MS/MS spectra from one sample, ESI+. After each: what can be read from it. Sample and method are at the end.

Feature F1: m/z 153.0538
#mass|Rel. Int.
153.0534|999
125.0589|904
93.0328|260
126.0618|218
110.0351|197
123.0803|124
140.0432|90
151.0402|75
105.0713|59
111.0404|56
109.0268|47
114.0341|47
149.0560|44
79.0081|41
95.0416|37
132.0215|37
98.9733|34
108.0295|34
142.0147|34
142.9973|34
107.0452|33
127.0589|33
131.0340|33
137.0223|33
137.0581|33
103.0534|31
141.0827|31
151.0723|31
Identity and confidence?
The ion is C8H9O3+. (p = 0.99). Observed at 2.4 min.
Annotated peaks: 93.0328 C6H5O+ (loss of C2H4O2); 109.0268 C6H5O2+ (loss of C2H4O); 125.0589 C7H9O2+ (loss of CO); 153.0534 C8H9O3+ (precursor)
Chance of each structure for C8H8O3 [M+H]+: 0.07 Vanillin, COc1cc(C=O)ccc1O; 0.04 2-oxo-8-oxabicyclo[3.2.1]oct-3-ene-6-carbaldehyde, O=CC1CC2OC1C=CC2=O; 0.89 something else

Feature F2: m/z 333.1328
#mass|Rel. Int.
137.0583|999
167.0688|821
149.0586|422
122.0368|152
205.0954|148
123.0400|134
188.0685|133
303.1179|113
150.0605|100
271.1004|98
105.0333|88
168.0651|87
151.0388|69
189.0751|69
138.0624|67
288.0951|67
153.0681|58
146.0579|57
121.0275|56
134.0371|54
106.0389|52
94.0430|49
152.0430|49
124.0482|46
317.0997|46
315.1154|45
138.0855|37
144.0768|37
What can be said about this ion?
The ion is C18H21O6+. (p = 1.00). Observed at 2.2 min.
Annotated peaks: 105.0333 C7H5O+; 121.0275 C7H5O2+; 137.0583 C8H9O2+ (loss of C10H12O4); 149.0586 C9H9O2+ (loss of C9H12O4); 151.0388 C8H7O3+ (loss of C10H14O3); 153.0681 C12H9+ (loss of C6H12O6); 167.0688 C9H11O3+ (loss of C9H10O3); 189.0751 C8H13O5+ (loss of C10H8O); 303.1179 C17H19O5+ (loss of CH2O); 317.0997 C17H17O6+ (loss of CH4)

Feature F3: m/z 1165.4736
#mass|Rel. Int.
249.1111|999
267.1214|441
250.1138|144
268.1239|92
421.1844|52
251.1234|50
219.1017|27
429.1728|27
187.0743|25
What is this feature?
The ion is C56H77O26+. (p = 1.00). Observed at 2.7 min.
Annotated peaks: 249.1111 C14H17O4+; 251.1234 C14H19O4+; 267.1214 C14H19O5+
Chance of each structure for C28H38O13 [2M+H]+: 0.30 Lyoniresinol 9'-glucoside, COc1cc(C2c3c(cc(OC)c(O)c3OC)CC(CO)C2COC2OC(CO)C(O)C(O)C2O)cc(OC)c1O; 0.12 Lyoniresinol 9-glucoside, COc1cc(C2c3c(cc(OC)c(O)c3OC)CC(COC3OC(CO)C(O)C(O)C3O)C2CO)cc(OC)c1O; 0.03 COc1cc(C2c3c(cc(OC)c(OC)c3O)CC(COC3OC(CO)C(O)C(O)C3O)C2CO)cc(O)c1OC; 0.55 something else

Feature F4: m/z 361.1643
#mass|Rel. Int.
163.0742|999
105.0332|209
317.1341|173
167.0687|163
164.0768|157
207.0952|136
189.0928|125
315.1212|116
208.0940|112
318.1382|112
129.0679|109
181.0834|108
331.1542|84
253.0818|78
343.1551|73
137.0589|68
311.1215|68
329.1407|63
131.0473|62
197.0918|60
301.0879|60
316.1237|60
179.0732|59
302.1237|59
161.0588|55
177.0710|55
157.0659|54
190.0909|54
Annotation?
The ion is C20H25O6+. (p = 0.95). Observed at 2.9 min.
Annotated peaks: 105.0332 C7H5O+; 129.0679 C10H9+; 131.0473 C9H7O+; 137.0589 C8H9O2+; 161.0588 C10H9O2+; 163.0742 C10H11O2+ (loss of C10H14O4); 167.0687 C9H11O3+ (loss of C11H14O3); 181.0834 C10H13O3+ (loss of C10H12O3); 315.1212 C18H19O5+ (loss of C2H6O); 317.1341 C18H21O5+ (loss of C2H4O); 331.1542 C19H23O5+ (loss of CH2O); 343.1551 C20H23O5+ (loss of H2O)

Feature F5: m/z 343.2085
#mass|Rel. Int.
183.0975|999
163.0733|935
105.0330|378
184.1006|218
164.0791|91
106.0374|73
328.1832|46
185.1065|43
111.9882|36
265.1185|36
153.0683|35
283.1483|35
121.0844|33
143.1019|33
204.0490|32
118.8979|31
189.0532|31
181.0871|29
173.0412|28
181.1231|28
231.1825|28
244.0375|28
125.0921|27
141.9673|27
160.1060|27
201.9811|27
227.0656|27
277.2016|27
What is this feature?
The ion is C16H32NaO6+. (p = 0.97). Observed at 1.4 min.
Annotated peaks: 105.0330 C7H5O+; 183.0975 C8H16NaO3+ (loss of C8H16O3)

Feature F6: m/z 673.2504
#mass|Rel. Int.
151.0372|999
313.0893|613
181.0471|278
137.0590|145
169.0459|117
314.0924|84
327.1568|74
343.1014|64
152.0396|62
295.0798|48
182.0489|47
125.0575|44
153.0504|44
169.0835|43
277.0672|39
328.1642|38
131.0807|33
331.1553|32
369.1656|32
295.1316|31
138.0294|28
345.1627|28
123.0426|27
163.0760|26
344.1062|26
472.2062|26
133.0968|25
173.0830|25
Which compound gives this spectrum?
Ion C34H41O14+, likely [M+H]+ of C34H40O14; structure open. (p = 0.94). Observed at 3.5 min.
Annotated peaks: 125.0575 C7H9O2+; 137.0590 C8H9O2+; 151.0372 C8H7O3+; 169.0835 C9H13O3+; 181.0471 C9H9O4+; 295.0798 C14H15O7+; 313.0893 C14H17O8+; 327.1568 C20H23O4+; 343.1014 C15H19O9+
Chance of each structure for C34H40O14 [M+H]+: 0.05 COc1cc(OC2OC(COC(=O)c3ccc(O)c(OC)c3)C(O)C(O)C2O)cc(C2Oc3c(OC)cc(CCCO)cc3C2CO)c1; 0.05 Saccharumoside A, COc1cc(C(=O)OCC2OC(Oc3ccc(C4Oc5c(OC)cc(CCCO)cc5C4CO)cc3OC)C(O)C(O)C2O)ccc1O; 0.90 something else

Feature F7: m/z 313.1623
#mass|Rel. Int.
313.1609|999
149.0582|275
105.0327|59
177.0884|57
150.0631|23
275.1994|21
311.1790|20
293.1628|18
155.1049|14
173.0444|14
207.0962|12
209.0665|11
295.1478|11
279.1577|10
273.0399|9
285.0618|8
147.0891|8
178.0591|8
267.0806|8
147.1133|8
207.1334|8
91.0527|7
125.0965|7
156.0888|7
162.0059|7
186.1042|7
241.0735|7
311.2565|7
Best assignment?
Ion C14H26NaO6+, likely [M+Na]+ of C14H26O6; structure open. This ion alone may not settle the call. (p = 0.91). Observed at 3.4 min.
Annotated peaks: 105.0327 C7H5O+; 173.0444 C7H9O5+ (loss of C7H17NaO); 207.0962 C10H16NaO3+ (loss of C4H10O3); 313.1609 C14H26NaO6+ (precursor)

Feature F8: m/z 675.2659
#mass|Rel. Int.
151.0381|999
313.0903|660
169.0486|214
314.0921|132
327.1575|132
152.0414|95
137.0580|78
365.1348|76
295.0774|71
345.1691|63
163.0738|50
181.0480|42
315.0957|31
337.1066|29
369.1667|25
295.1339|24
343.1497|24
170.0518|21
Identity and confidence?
Ion C34H43O14+, likely [M+H]+ of C34H42O14; structure open. Class: Lignan glycosides. (p = 0.97). Observed at 3.5 min.
Annotated peaks: 137.0580 C8H9O2+; 151.0381 C8H7O3+; 163.0738 C10H11O2+; 169.0486 C8H9O4+; 181.0480 C9H9O4+; 295.0774 C14H15O7+; 313.0903 C14H17O8+; 327.1575 C20H23O4+; 345.1691 C20H25O5+
Chance of each structure for C34H42O14 [M+H]+: 0.44 COc1cc(CC(CO)C(CO)Cc2ccc(OC3OC(COC(=O)c4ccc(O)c(OC)c4)C(O)C(O)C3O)c(OC)c2)ccc1O; 0.56 something else

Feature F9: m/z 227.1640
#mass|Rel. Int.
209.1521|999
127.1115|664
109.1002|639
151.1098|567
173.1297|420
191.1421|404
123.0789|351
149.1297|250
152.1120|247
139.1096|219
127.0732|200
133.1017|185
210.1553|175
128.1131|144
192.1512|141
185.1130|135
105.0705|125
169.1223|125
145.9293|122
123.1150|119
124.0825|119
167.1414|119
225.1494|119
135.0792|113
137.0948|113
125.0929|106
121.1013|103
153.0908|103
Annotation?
Ion C13H23O3+, likely [M+H]+ of C13H22O3; structure open. (p = 0.93). Observed at 2.9 min.
Annotated peaks: 105.0705 C8H9+ (loss of C5H14O3); 109.1002 C8H13+ (loss of C5H10O3); 121.1013 C9H13+ (loss of C4H10O3); 123.0789 C8H11O+ (loss of C5H12O2); 123.1150 C9H15+ (loss of C4H8O3); 127.0732 C7H11O2+ (loss of C6H12O); 127.1115 C8H15O+ (loss of C5H8O2); 133.1017 C10H13+ (loss of C3H10O3); 137.0948 C9H13O+ (loss of C4H10O2); 139.1096 C9H15O+ (loss of C4H8O2); 149.1297 C11H17+ (loss of C2H6O3); 151.1098 C10H15O+ (loss of C3H8O2); 153.0908 C9H13O2+ (loss of C4H10O); 167.1414 C11H19O+ (loss of C2H4O2); 169.1223 C10H17O2+ (loss of C3H6O); 173.1297 C13H17+ (loss of 3 H2O); 191.1421 C13H19O+ (loss of 2 H2O); 209.1521 C13H21O2+ (loss of H2O)

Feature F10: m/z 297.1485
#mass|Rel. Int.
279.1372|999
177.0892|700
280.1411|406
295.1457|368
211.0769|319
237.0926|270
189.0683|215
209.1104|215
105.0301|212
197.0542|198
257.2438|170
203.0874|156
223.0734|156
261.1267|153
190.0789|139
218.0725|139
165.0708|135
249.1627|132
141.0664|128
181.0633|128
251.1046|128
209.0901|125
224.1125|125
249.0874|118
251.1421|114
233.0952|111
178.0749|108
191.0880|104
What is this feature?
The ion is C19H21O3+. (p = 0.94). Observed at 2.8 min.
Annotated peaks: 165.0708 C13H9+ (loss of C6H12O3); 177.0892 C11H13O2+ (loss of C8H8O); 181.0633 C13H9O+ (loss of C6H12O2); 223.0734 C15H11O2+ (loss of C4H10O); 233.0952 C17H13O+ (loss of C2H8O2); 249.0874 C17H13O2+ (loss of C2H8O); 251.1046 C17H15O2+ (loss of C2H6O); 251.1421 C18H19O+ (loss of CH2O2); 261.1267 C19H17O+ (loss of 2 H2O); 279.1372 C19H19O2+ (loss of H2O)
Chance of each structure for C19H20O3 [M+H]+: 0.10 Cryptotanshinone, CC1COC2=C1C(=O)C(=O)c1c2ccc2c1CCCC2(C)C; 0.90 something else

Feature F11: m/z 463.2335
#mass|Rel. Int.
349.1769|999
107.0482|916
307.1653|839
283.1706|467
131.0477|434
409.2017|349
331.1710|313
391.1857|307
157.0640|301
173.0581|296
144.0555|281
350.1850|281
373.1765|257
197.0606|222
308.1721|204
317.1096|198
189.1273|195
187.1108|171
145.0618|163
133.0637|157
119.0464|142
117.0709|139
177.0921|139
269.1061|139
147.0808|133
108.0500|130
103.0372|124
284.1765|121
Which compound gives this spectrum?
Ion C25H35O8+, likely [M+H]+ of C25H34O8; structure open. (p = 0.96). Observed at 3.6 min.
Annotated peaks: 103.0372 C4H7O3+; 107.0482 C7H7O+; 117.0709 C9H9+; 131.0477 C9H7O+; 133.0637 C9H9O+; 147.0808 C10H11O+; 157.0640 C11H9O+; 173.0581 C11H9O2+; 177.0921 C11H13O2+; 187.1108 C13H15O+; 189.1273 C13H17O+; 197.0606 C13H9O2+; 283.1706 C19H23O2+ (loss of C6H12O6); 349.1769 C23H25O3+ (loss of C2H10O5); 373.1765 C25H25O3+ (loss of H10O5); 391.1857 C25H27O4+ (loss of H8O4); 409.2017 C25H29O5+ (loss of 3 H2O)
Chance of each structure for C25H34O8 [M+H]+: 0.10 OCC1OC(OC(CCCCc2ccc(O)cc2)CCc2ccc(O)cc2)C(O)C(O)C1O; 0.90 something else

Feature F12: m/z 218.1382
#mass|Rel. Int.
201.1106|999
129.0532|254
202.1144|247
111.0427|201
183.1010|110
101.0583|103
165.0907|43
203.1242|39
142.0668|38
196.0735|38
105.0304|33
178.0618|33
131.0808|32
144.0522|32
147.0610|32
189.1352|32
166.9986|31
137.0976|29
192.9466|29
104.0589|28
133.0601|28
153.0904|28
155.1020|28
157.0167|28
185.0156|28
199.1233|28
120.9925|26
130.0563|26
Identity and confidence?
Ion C10H20NO4+, likely [M+NH4]+ of C10H16O4; structure open. (p = 0.94). Observed at 3.4 min.
Annotated peaks: 101.0583 C5H9O2+ (loss of C5H11NO2); 111.0427 C6H7O2+ (loss of C4H13NO2); 129.0532 C6H9O3+ (loss of C4H11NO); 165.0907 C10H13O2+ (loss of 2 H2O + NH3); 183.1010 C10H15O3+ (loss of H2O + NH3); 201.1106 C10H17O4+ (loss of NH3)
Chance of each structure for C10H16O4 [M+NH4]+: 0.16 1,6-dioxacyclododecane-7,12-dione, O=C1CCCCC(=O)OCCCCO1; 0.14 2,2-dimethyl-1,4-dioxecane-5,10-dione, CC1(C)COC(=O)CCCCC(=O)O1; 0.11 2,3-dimethyl-1,4-dioxecane-5,10-dione, CC1OC(=O)CCCCC(=O)OC1C; 0.59 something else

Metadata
Organism or sample type: Homo sapiens
Acquired on: maXis
Study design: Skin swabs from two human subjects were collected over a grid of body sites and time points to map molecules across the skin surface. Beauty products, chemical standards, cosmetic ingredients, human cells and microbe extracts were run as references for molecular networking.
Material: skin swab
Study: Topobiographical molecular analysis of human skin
